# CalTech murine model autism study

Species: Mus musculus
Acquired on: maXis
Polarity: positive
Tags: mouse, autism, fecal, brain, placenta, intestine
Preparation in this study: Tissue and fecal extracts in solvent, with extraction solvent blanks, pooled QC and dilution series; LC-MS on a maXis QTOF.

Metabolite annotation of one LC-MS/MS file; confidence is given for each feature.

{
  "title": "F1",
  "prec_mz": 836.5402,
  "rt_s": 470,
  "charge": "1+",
  "peaks": {"184.0726": 100, "341.3056": [22, "C21H41O3+"], "575.5035": [22, "C37H67O4+"], "577.5211": 87, "578.5225": 22, "651.5342": 67, "652.5372": 49, "655.5727": 20, "834.5947": 25, "836.5428": [42, "C46H79NO10P+ (precursor)"]}
}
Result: Fragments are those of a phosphatidylserine. Mass fits PS 40:6, C46H78NO10P, as [M+H]+.

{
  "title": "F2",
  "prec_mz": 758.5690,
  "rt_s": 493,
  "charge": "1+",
  "peaks": {"125.0002": 3, "184.0730": [100, "C5H15NO4P+"], "185.0749": 6, "758.5708": [51, "C42H81NO8P+ (precursor)"]}
}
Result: Lipid: PC 34:2 (C42H80NO8P, [M+H]+).

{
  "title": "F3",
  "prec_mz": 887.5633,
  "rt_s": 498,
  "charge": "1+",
  "peaks": {"341.3043": [12, "C21H41O3+"], "342.3061": 4, "623.5061": 5, "624.5098": 5, "625.5226": [7, "C41H69O4+"], "627.5333": [100, "C41H71O4+"], "628.5386": 44, "629.5428": 21, "630.5541": 5, "885.5449": 5}
}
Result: Likely formula C47H83O13P ([M+H]+, ion C47H84O13P+). Class: Glycerophospholipids. Confidence 0.95.

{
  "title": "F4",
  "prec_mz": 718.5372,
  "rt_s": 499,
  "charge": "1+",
  "peaks": {"180.0396": 7, "183.9989": 7, "184.0727": [69, "C5H15NO4P+"], "239.2401": 13, "422.7772": 7, "576.5184": 7, "577.5175": [100, "C37H69O4+"], "578.5208": 38, "579.5263": 10, "718.5402": [39, "C39H77NO8P+ (precursor)"]}
}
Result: Composition C39H77NO8P+; not identified further. Class: Glycerophospholipids. Confidence 1.00.

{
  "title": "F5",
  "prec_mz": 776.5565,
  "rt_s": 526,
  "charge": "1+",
  "peaks": {"146.9807": 24, "184.0720": [100, "C5H15NO4P+"], "307.2991": [6, "C21H39O+"], "385.2732": 36, "386.2808": 13, "392.2937": 7, "597.4830": 15, "721.4788": 19, "774.5579": 7, "776.5638": 22}
}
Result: Composition C45H79NO7P+; not identified further. Class: Glycerophospholipids. Confidence 0.94.

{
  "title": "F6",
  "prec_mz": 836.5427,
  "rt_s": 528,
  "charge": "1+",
  "peaks": {"184.0737": [100, "C5H15NO4P+"], "575.5022": [15, "C37H67O4+"], "577.5204": [43, "C37H69O4+"], "578.5254": 10, "651.5359": 100, "652.5400": 56, "653.5523": [15, "C43H73O4+"], "832.5761": 9, "834.5959": 22, "836.5431": [39, "C46H79NO10P+ (precursor)"]}
}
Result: Likely formula C46H78NO10P ([M+H]+, ion C46H79NO10P+). Class: Glycerophospholipids. Confidence 0.96.

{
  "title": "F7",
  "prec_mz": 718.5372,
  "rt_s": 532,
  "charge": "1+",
  "peaks": {"184.0746": 80, "185.0794": 6, "308.2898": 10, "311.2657": 5, "577.5207": [100, "C37H69O4+"], "578.5248": 43, "579.5262": 6, "579.5406": 8, "716.5719": 7, "718.5421": [54, "C39H77NO8P+ (precursor)"]}
}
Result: Composition C39H77NO8P+; not identified further. Class: Glycerophospholipids. Confidence 1.00.

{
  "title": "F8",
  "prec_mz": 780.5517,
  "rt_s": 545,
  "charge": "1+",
  "peaks": {"124.9994": 3, "146.9824": 4, "184.0728": [100, "C5H15NO4P+"], "185.0758": 5, "597.4852": 2, "721.4742": 3, "780.5521": [12, "C44H79NO8P+ (precursor)"]}
}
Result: Likely formula C44H78NO8P ([M+H]+, ion C44H79NO8P+). Class: Glycerophospholipids. Confidence 0.99.

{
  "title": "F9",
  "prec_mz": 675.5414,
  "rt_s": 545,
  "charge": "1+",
  "peaks": {"90.0975": 3, "124.9979": [4, "C4HN2O3+"], "151.1492": 3, "184.0433": 3, "184.0729": [100, "C5H15NO4P+"], "187.0816": 2, "285.2458": 2, "465.3463": 2, "675.5397": [43, "C37H76N2O6P+ (precursor)"]}
}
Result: [M+H]+ of SM 32:1;O2, C37H75N2O6P (rule-based lipid annotation).

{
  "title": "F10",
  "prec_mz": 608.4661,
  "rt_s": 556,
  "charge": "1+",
  "peaks": {"104.1080": [19, "C5H14NO+"], "184.0713": 65, "257.2502": 5, "274.1020": 5, "355.0600": 4, "356.0697": 4, "422.3754": [5, "C23H53NO3P+"], "423.3771": 4, "605.5498": 6, "608.4639": [100, "C32H67NO7P+ (precursor)"]}
}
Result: Fragments are those of a lysophosphatidylcholine. Mass fits LPC 24:0, C32H66NO7P, as [M+H]+. The spectrum gives chain length, not branching or attachment site.

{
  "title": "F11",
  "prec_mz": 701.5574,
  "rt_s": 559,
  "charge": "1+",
  "peaks": {"124.9988": 3, "184.0725": [100, "C5H15NO4P+"], "266.2832": 2, "337.2752": 2, "339.2877": 3, "701.5592": [25, "C39H78N2O6P+ (precursor)"]}
}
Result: Fragments are those of a sphingomyelin. Mass fits SM 34:2;O2, C39H77N2O6P, as [M+H]+.

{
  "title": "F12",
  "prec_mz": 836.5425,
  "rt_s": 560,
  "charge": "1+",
  "peaks": {"184.0726": [79, "C5H15NO4P+"], "575.4979": 10, "577.5185": [22, "C37H69O4+"], "578.5215": 11, "651.5338": 100, "652.5400": 45, "653.5451": 15, "655.5666": [7, "C43H75O4+"], "834.5976": 26, "836.5447": [48, "C46H79NO10P+ (precursor)"]}
}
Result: Likely formula C46H78NO10P ([M+H]+, ion C46H79NO10P+). Class: Glycerophospholipids. Confidence 0.96.

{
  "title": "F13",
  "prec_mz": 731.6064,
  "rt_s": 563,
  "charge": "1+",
  "peaks": {"125.0000": 4, "184.0725": [100, "C5H15NO4P+"], "185.0761": 4, "731.6035": [31, "C41H84N2O6P+ (precursor)"]}
}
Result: Fragments are those of a sphingomyelin. Mass fits SM 36:1;O2, C41H83N2O6P, as [M+H]+.

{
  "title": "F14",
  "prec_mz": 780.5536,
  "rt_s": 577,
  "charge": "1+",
  "peaks": {"125.0011": 3, "146.9828": 3, "184.0728": [100, "C5H15NO4P+"], "185.0755": 4, "780.5556": [7, "C44H79NO8P+ (precursor)"]}
}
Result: Likely formula C44H78NO8P ([M+H]+, ion C44H79NO8P+). Class: Glycerophospholipids. Confidence 0.99.

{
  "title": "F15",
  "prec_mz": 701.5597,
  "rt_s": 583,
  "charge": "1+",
  "peaks": {"124.9978": 2, "184.0722": [100, "C5H15NO4P+"], "185.0753": 6, "311.2520": 2, "337.2751": 4, "339.2895": 4, "364.2621": 4, "462.2905": 3, "698.4833": 2, "701.5571": [21, "C39H78N2O6P+ (precursor)"]}
}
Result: [M+H]+ of SM 34:2;O2, C39H77N2O6P (rule-based lipid annotation).

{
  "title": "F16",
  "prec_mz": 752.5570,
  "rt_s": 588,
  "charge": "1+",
  "peaks": {"146.9809": 9, "184.0728": [100, "C5H15NO4P+"], "203.1786": [7, "C15H23+"], "361.2737": [26, "C23H37O3+"], "362.2786": 7, "389.3040": [8, "C25H41O3+"], "392.2946": 10, "484.2800": [6, "C25H43NO6P+"], "611.5377": [10, "C41H71O3+"], "752.5629": [43, "C43H79NO7P+ (precursor)"]}
}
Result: Composition C43H79NO7P+; not identified further. Class: Glycerophospholipids. Confidence 0.98.

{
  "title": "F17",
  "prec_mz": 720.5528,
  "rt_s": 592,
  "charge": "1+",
  "peaks": {"124.9998": [5, "C2H6O4P+"], "184.0727": [100, "C5H15NO4P+"], "185.0750": 4, "577.5184": [10, "C37H69O4+"], "578.5224": 5, "579.5319": 2, "718.5405": 5, "720.5544": [21, "C39H79NO8P+ (precursor)"]}
}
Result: Fragments are those of a phosphatidylcholine. Mass fits PC 31:0, C39H78NO8P, as [M+H]+.

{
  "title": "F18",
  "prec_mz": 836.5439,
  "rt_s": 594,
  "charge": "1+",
  "peaks": {"184.0726": 61, "341.3072": 12, "575.4937": 14, "577.5145": 13, "578.5240": 10, "651.5334": 100, "652.5400": 35, "653.5479": [24, "C43H73O4+"], "834.5941": 12, "836.5399": [46, "C46H79NO10P+ (precursor)"]}
}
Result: Lipid: PS 40:6 (C46H78NO10P, [M+H]+).

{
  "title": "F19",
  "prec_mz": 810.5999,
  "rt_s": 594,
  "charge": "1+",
  "peaks": {"125.0008": [4, "C2H6O4P+"], "146.9812": 5, "184.0729": [100, "C5H15NO4P+"], "185.0763": 6, "627.5344": [6, "C41H71O4+"], "629.5463": 3, "806.5696": 5, "807.5727": 7, "808.5874": 15, "810.5967": [16, "C46H85NO8P+ (precursor)"]}
}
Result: Likely formula C46H84NO8P ([M+H]+, ion C46H85NO8P+). Class: Glycerophospholipids. Confidence 0.96.

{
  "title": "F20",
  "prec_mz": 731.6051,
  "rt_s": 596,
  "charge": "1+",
  "peaks": {"125.0000": 2, "184.0726": [100, "C5H15NO4P+"], "185.0766": 5, "282.2769": 2, "554.5192": 4, "572.5255": 8, "573.5261": 2, "731.6047": [28, "C41H84N2O6P+ (precursor)"]}
}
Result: Fragments are those of a sphingomyelin. Mass fits SM 36:1;O2, C41H83N2O6P, as [M+H]+. Sum composition; the individual chains are not resolved.

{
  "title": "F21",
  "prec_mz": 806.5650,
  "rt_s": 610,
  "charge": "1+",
  "peaks": {"86.0986": 2, "125.0006": 3, "146.9826": 3, "184.0730": [100, "C5H15NO4P+"], "185.0763": 3, "623.4938": 3, "627.5329": 2, "747.4984": 2, "804.5564": 13, "806.5677": [20, "C46H81NO8P+ (precursor)"]}
}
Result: Likely formula C46H80NO8P ([M+H]+, ion C46H81NO8P+). Class: Glycerophospholipids. Confidence 0.92.

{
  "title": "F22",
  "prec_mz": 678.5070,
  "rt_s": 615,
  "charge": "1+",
  "peaks": {"124.9995": 3, "184.0730": [100, "C5H15NO4P+"], "185.0647": 3, "185.0818": [5, "C9H13O4+"], "313.2736": [8, "C19H37O3+"], "314.2732": 3, "364.2569": 4, "440.2495": 2, "675.5803": 4, "678.5092": [39, "C36H73NO8P+ (precursor)"]}
}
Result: Lipid: PC 28:0 (C36H72NO8P, [M+H]+).

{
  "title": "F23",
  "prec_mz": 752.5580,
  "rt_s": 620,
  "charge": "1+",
  "peaks": {"184.0727": [85, "C5H15NO4P+"], "307.3009": [8, "C21H39O+"], "361.2751": [79, "C23H37O3+"], "362.2747": 16, "392.2927": 35, "484.2867": 10, "611.5377": [29, "C41H71O3+"], "612.5536": 9, "613.5541": [18, "C41H73O3+"], "752.5572": [100, "C43H79NO7P+ (precursor)"]}
}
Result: Composition C43H79NO7P+; not identified further. Class: Glycerophospholipids. Confidence 1.00.

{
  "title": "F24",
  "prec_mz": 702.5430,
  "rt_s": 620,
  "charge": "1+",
  "peaks": {"95.0854": [9, "C7H11+"], "184.0733": [38, "C5H15NO4P+"], "265.2555": 11, "266.2796": 10, "313.2780": 9, "339.2901": [100, "C21H39O3+"], "340.2916": 25, "364.2623": 26, "561.5256": [23, "C37H69O3+"], "702.5475": [73, "C39H77NO7P+ (precursor)"]}
}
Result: Composition C39H77NO7P+; not identified further. Class: Glycerophospholipids. Confidence 1.00.

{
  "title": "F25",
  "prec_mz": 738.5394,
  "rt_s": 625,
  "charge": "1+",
  "peaks": {"184.0724": [69, "C5H15NO4P+"], "185.0756": 6, "311.2591": [8, "C19H35O3+"], "330.2765": 3, "597.4885": 22, "598.4919": [12, "C35H69NO4P+"], "603.5679": 3, "734.5641": 5, "735.5695": 4, "738.5446": [100, "C42H77NO7P+ (precursor)"]}
}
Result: ether phosphatidylcholine; PC O-34:5; C42H76NO7P; [M+H]+.

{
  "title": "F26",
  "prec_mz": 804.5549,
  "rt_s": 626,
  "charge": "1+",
  "peaks": {"124.9999": [7, "C2H6O4P+"], "146.9813": 10, "184.0731": [100, "C5H15NO4P+"], "185.0741": 7, "624.5109": 4, "739.5477": 2, "747.4880": 7, "749.5068": 4, "800.5565": 3, "804.5515": [25, "C46H79NO8P+ (precursor)"]}
}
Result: Lipid PC 38:7 (C46H78NO8P, [M+H]+); chains and positions are not fixed. Confidence 0.95.

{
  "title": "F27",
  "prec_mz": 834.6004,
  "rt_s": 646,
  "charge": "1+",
  "peaks": {"124.9983": 4, "184.0727": [100, "C5H15NO4P+"], "185.0765": 4, "575.5069": 4, "651.5334": 12, "652.5404": 4, "653.5404": 4, "831.5708": 7, "832.5817": 5, "834.5996": [24, "C48H85NO8P+ (precursor)"]}
}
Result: Level 3: PC 40:6 | C48H84NO8P | [M+H]+.

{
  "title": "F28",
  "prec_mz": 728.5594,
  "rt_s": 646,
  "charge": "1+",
  "peaks": {"184.0724": [100, "C5H15NO4P+"], "339.2882": [28, "C21H39O3+"], "340.2920": 7, "390.2766": 8, "542.4903": [14, "C36H64NO2+"], "587.5410": [11, "C39H71O3+"], "666.4819": [17, "C38H69NO6P+ loss of C3H10O"], "725.5577": 42, "726.5569": 24, "728.5584": [29, "C41H79NO7P+ (precursor)"]}
}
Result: Composition C41H79NO7P+; not identified further. Class: Glycerophospholipids. Confidence 0.95.

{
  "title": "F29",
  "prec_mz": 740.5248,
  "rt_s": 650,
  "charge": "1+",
  "peaks": {"124.9993": [5, "C2H6O4P+"], "184.0729": [100, "C5H15NO4P+"], "185.0765": 8, "597.4857": 7, "599.5010": [36, "C39H67O4+"], "600.5056": 12, "603.5383": [18, "C39H71O4+"], "604.5352": 7, "738.5438": 13, "740.5216": [21, "C41H75NO8P+ (precursor)"]}
}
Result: Composition C41H75NO8P+; not identified further. Class: Glycerophospholipids. Confidence 0.95.

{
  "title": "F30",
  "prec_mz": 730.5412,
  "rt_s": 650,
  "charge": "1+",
  "peaks": {"125.0001": [4, "C2H6O4P+"], "184.0731": [100, "C5H15NO4P+"], "185.0796": [4, "C9H13O4+"], "339.2893": [19, "C21H39O3+"], "340.2916": 3, "390.2776": 6, "587.5398": [6, "C39H71O3+"], "588.5443": 4, "728.5603": 16, "730.5385": [42, "C40H77NO8P+ (precursor)"]}
}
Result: Lipid: PC 32:2 (C40H76NO8P, [M+H]+).
